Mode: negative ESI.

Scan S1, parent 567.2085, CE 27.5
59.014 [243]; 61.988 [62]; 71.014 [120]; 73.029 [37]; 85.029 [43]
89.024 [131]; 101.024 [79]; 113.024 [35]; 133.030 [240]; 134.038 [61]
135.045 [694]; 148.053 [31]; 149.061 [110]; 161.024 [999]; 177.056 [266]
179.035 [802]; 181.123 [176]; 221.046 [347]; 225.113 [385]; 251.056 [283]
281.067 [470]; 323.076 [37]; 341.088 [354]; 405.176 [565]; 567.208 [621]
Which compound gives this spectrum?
Composition C27H35O13-; not identified further. Estimated probability 1.00.

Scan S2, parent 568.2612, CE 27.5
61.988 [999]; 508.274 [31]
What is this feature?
Formula only (level 4): ion C24H42NO14-; adduct uncertain.

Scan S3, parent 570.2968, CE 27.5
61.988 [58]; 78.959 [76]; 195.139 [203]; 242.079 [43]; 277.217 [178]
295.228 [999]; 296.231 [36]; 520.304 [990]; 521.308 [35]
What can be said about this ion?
Unknown.

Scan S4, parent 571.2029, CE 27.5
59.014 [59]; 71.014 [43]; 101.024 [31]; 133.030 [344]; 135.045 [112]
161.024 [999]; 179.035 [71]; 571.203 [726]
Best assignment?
Likely formula C26H36O14 ([M-H]-, ion C26H35O14-). Estimated probability 0.99.

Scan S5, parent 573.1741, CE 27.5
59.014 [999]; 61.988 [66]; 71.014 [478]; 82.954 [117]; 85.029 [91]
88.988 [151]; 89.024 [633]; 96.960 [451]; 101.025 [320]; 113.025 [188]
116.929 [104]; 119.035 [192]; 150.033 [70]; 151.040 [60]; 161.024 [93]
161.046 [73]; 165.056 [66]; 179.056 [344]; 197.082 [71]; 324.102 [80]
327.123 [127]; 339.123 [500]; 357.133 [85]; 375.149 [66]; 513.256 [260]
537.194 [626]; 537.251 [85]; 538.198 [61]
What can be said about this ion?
Likely formula C26H34O12 ([M+Cl]-, ion C26H34ClO12-). Estimated probability 0.97.

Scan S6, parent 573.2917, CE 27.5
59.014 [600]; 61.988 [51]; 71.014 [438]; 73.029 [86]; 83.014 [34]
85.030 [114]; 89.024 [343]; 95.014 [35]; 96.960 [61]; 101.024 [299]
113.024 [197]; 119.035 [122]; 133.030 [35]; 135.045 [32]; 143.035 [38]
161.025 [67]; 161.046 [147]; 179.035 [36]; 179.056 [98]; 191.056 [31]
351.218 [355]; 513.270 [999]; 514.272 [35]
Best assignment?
Composition C28H45O12-; not identified further. Estimated probability 0.98.

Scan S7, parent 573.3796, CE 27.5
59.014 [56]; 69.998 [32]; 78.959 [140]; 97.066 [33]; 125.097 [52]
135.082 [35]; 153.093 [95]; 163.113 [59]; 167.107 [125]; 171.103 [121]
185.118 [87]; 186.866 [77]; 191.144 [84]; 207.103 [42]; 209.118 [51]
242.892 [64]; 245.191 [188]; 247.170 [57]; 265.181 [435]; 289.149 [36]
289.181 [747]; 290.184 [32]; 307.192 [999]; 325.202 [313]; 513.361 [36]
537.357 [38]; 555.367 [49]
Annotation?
Composition C34H53O7-; not identified further. Estimated probability 0.97.

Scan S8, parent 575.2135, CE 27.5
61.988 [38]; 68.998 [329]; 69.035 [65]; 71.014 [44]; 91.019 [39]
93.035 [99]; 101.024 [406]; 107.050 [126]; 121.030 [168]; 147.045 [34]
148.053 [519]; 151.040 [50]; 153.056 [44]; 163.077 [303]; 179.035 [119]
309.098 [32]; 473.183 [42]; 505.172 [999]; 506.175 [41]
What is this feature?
Tentative composition C29H35O12-. Estimated probability 0.84.
